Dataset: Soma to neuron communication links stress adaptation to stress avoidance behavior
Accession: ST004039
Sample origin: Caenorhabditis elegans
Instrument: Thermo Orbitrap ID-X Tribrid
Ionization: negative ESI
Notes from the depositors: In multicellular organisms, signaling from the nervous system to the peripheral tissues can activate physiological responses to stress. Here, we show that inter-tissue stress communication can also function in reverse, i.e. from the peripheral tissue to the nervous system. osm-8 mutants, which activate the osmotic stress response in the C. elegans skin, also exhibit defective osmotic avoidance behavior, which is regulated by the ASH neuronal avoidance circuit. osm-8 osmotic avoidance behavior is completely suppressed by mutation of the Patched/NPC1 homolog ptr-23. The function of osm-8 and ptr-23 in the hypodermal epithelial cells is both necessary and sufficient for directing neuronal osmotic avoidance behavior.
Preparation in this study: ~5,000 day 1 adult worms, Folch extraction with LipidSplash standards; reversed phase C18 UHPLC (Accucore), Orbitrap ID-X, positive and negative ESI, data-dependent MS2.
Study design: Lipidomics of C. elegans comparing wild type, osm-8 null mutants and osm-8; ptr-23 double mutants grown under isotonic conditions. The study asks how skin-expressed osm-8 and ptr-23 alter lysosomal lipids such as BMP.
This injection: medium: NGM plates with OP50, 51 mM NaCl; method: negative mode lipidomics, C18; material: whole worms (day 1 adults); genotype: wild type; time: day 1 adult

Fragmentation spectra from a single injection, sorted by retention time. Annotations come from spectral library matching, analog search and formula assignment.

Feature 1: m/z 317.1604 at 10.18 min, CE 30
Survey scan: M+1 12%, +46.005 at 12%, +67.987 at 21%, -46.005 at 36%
57.034 44 C3H5O-
59.014 100 C2H3O2-
87.008 44 C3H3O3-
99.045 48 C5H7O2-
257.138 34
317.160 72 C15H25O7- (precursor)
Assignment: Composition C15H25O7-; not identified further. Confidence 0.92.

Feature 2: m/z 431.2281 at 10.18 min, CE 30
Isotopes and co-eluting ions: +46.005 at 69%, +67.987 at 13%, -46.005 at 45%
57.034 28 C3H5O-
59.014 100 C2H3O2-
87.009 27 C3H3O3-
194.864 26
218.807 28
387.867 27
Assignment: Composition C21H35O9-; not identified further. Confidence 1.00.

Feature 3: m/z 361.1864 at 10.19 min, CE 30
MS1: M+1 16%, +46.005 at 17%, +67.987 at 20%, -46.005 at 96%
59.014 100 C2H3O2-
287.236 22
301.166 56 C15H25O6-
309.783 22
Assignment: Composition C17H29O8-; not identified further. Confidence 0.99.

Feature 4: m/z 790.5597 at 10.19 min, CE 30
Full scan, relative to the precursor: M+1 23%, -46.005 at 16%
168.044 10 C4H11NO4P-
227.202 27 C14H27O2-
241.218 44 C15H29O2-
267.233 50 C17H31O2-
281.248 100 C18H33O2-
301.217 39 C20H29O2-
716.526 22
Assignment: Fragments are those of a phosphatidylcholine. Mass fits PC 32:1, C40H78NO8P, as [M+CH3COO]-.

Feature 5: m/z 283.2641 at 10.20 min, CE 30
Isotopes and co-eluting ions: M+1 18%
59.014 1 C2H3O2-
83.050 1 C5H7O-
99.045 1 C5H7O2-
239.165 1
239.201 1 C15H27O2-
283.264 100 C18H35O2- (precursor)
Assignment: Composition C18H35O2-; not identified further. Likely class: Fatty Acyls. Possibly formed in the source. Confidence 1.00.

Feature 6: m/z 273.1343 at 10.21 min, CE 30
59.014 100 C2H3O2-
87.009 62 C3H3O3-
169.088 26 C9H13O3-
213.078 70 C10H13O5-
255.126 24
273.135 80 C13H21O6- (precursor)
Assignment: Composition C13H21O6-; not identified further. Confidence 0.99.

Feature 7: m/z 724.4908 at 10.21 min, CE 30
241.218 37 C15H29O2-
267.234 45 C17H31O2-
269.247 24
275.203 29
277.217 100 C18H29O2-
288.292 88
295.271 20
315.267 17
332.326 17
433.823 19
Assignment: Ion C40H71NO8P-, likely [M-H]- of C40H72NO8P; structure open. Likely class: Glycerophospholipids. Confidence 0.97.

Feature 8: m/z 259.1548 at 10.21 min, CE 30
57.035 21 C3H5O-
59.014 69 C2H3O2-
73.029 24 C3H5O2-
87.009 100 C3H3O3-
99.045 24 C5H7O2-
111.082 24 C7H11O-
113.061 28 C6H9O2-
186.050 16
233.823 21
259.155 46 C13H23O5- (precursor)
Assignment: Composition C13H23O5-; not identified further. Confidence 1.00.

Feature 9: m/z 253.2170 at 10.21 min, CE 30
55.059 9
113.838 10
209.155 61 C13H21O2-
253.217 100 C16H29O2- (precursor)
Assignment: Composition C16H29O2-; not identified further. Possibly formed in the source. Confidence 0.99.

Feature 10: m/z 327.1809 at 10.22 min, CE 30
59.014 100 C2H3O2-
97.065 56 C6H9O-
203.133 47
Assignment: Composition C17H27O6-; not identified further. Confidence 0.91.

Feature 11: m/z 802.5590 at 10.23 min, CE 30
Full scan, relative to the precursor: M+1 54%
168.043 9 C4H11NO4P-
224.070 5 C7H15NO5P-
239.202 32 C15H27O2-
241.217 9 C15H29O2-
251.202 15 C16H27O2-
253.217 97 C16H29O2-
255.233 22 C16H31O2-
265.217 63 C17H29O2-
267.233 73 C17H31O2-
269.248 9 C17H33O2-
279.233 23 C18H31O2-
281.249 100 C18H33O2-
282.252 6
295.264 11 C19H35O2-
301.217 20 C20H29O2-
403.262 42 C21H40O5P-
728.524 72 C40H75NO8P-
729.528 11
Assignment: phosphatidylcholine; PC 33:2; C41H78NO8P; [M+CH3COO]-.

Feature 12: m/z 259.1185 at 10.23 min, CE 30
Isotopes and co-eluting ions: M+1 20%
57.035 17 C3H5O-
59.014 44 C2H3O2-
87.009 100 C3H3O3-
99.045 27 C5H7O2-
182.918 16
259.119 84 C12H19O6- (precursor)
Assignment: Composition C12H19O6-; not identified further. Confidence 0.99.

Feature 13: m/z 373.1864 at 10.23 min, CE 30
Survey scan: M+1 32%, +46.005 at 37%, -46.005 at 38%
59.014 100 C2H3O2-
71.944 20
77.968 18
313.169 19
Assignment: Composition C18H29O8-; not identified further. Confidence 0.91.

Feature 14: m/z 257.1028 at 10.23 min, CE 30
57.034 65 C3H5O-
59.014 81 C2H3O2-
87.009 74 C3H3O3-
97.067 62 C6H9O-
144.101 49
153.092 85 C9H13O2-
257.105 100 C12H17O6- (precursor)
Assignment: Composition C12H17O6-; not identified further. Confidence 0.99.

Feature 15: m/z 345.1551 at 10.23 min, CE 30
59.014 100 C2H3O2-
74.874 20
87.009 30 C3H3O3-
97.067 23 C6H9O-
Assignment: Composition C16H25O8-; not identified further. Confidence 0.97.

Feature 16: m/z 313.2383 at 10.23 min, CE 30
59.014 100 C2H3O2-
241.257 23
243.757 21
313.238 89 C18H33O4- (precursor)
Assignment: Composition C18H33O4-; not identified further. Confidence 0.96.

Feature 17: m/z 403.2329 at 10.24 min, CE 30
57.035 24 C3H5O-
59.014 100 C2H3O2-
97.066 25 C6H9O-
113.062 28
323.279 22
Assignment: Composition C20H35O8-; not identified further. Confidence 0.98.

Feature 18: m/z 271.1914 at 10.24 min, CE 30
53.998 43
87.009 56 C3H3O3-
99.045 51 C5H7O2-
183.102 51 C10H15O3-
183.144 43
271.192 100 C15H27O4- (precursor)
Assignment: Composition C15H27O4-; not identified further. Confidence 0.94.

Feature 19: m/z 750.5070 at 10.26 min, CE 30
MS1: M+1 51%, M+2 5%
140.012 2
267.195 3
267.233 100 C17H31O2-
268.234 5
303.233 30 C20H31O2-
500.282 4
750.516 6 C42H73NO8P- (precursor)
Assignment: Fragments are those of a phosphatidylethanolamine. Mass fits PE 17:1_20:4, C42H74NO8P, as [M-H]-.

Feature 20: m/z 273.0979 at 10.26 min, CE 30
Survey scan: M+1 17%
59.014 100 C2H3O2-
87.009 66 C3H3O3-
113.061 27 C6H9O2-
213.077 97 C10H13O5-
223.791 24
273.099 47 C12H17O7- (precursor)
Assignment: Composition C12H17O7-; not identified further. Confidence 0.99.

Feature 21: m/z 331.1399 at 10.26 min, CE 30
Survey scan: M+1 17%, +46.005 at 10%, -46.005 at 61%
59.014 100 C2H3O2-
87.008 11 C3H3O3-
93.074 11
121.926 11
134.024 9
271.118 14 C13H19O6-
Assignment: Composition C15H23O8-; not identified further. Confidence 0.99.

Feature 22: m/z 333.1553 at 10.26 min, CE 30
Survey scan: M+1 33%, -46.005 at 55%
55.993 28
59.014 100 C2H3O2-
69.918 33
87.009 48 C3H3O3-
Assignment: Composition C15H25O8-; not identified further. Confidence 0.90.

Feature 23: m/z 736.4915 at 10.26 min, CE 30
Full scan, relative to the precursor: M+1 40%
140.012 3
279.233 100 C18H31O2-
280.236 6
476.280 3
Assignment: Ion C41H71NO8P-, likely [M-H]- of C41H72NO8P; structure open. Likely class: Glycerophospholipids. Confidence 0.99.

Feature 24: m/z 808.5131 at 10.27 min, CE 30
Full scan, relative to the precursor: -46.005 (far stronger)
103.907 11
152.996 36 C3H6O5P-
170.207 12
283.264 100 C18H35O2-
301.219 32
371.128 10
419.257 42 C21H40O6P-
437.271 21
721.480 18
Assignment: Level 3: C44H76NO10P | [M-H]- | PS 38:5 or isomer. Compound class: phosphatidylserine.

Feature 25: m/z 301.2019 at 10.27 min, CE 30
59.014 100 C2H3O2-
87.009 40 C3H3O3-
87.045 29 C4H7O2-
99.045 29 C5H7O2-
301.204 52 C16H29O5- (precursor)
Assignment: Composition C16H29O5-; not identified further. Confidence 0.98.

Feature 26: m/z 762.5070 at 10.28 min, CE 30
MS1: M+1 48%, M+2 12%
140.012 8 C2H7NO4P-
196.038 6 C5H11NO5P-
203.181 4 C15H23-
257.228 21 C19H29-
281.249 74 C18H33O2-
282.252 4
301.217 100 C20H29O2-
302.221 5
478.294 11 C23H45NO7P-
762.508 10 C43H73NO8P- (precursor)
Assignment: Lipid: PE 18:1_20:5 (C43H74NO8P, [M-H]-). Chain lengths come from the fragments; sn-positions and double-bond positions are open.

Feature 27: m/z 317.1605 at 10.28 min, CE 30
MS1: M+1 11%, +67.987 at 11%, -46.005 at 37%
57.035 20 C3H5O-
59.014 100 C2H3O2-
87.009 25 C3H3O3-
99.045 45 C5H7O2-
143.073 22
Assignment: Composition C15H25O7-; not identified further. Confidence 0.92.

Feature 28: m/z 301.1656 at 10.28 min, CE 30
57.035 23 C3H5O-
59.014 100 C2H3O2-
65.907 20
87.009 30 C3H3O3-
301.167 73 C15H25O6- (precursor)
Assignment: Composition C15H25O6-; not identified further. Confidence 0.99.

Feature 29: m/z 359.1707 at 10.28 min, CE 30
59.014 100 C2H3O2-
87.009 14 C3H3O3-
87.045 13 C4H7O2-
98.129 13
Assignment: Composition C17H27O8-; not identified further. Confidence 0.97.
